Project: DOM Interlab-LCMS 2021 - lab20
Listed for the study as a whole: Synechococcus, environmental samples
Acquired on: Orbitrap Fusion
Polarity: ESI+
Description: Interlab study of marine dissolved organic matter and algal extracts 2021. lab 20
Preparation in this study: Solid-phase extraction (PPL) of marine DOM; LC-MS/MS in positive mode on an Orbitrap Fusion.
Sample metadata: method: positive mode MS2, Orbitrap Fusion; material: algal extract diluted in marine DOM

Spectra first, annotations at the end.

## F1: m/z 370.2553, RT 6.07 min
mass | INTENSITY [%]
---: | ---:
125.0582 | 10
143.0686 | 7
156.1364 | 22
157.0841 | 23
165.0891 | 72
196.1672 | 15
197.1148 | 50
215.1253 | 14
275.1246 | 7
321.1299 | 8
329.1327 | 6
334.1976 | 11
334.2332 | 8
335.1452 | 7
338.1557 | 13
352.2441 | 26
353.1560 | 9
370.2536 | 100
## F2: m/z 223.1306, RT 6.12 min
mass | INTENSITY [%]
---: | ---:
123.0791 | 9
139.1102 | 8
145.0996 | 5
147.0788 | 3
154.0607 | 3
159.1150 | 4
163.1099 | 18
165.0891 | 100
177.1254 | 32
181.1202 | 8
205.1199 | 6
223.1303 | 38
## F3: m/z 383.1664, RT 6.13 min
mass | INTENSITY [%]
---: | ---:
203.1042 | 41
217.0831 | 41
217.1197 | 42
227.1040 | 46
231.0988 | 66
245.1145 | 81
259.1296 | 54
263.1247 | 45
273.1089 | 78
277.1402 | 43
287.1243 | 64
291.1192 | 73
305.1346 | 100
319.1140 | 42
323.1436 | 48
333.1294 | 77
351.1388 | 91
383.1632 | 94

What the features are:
F1 (370.2553): Composition C20H36NO5+; not identified further.
F2 (223.1306): Main product ions: 177.1254 C12H17O+, 165.0891 C10H13O2+, 163.1099 C11H15O+. Ion C13H19O3+, likely [M+H]+ of C13H18O3; structure open.
F3 (383.1664): No annotation.
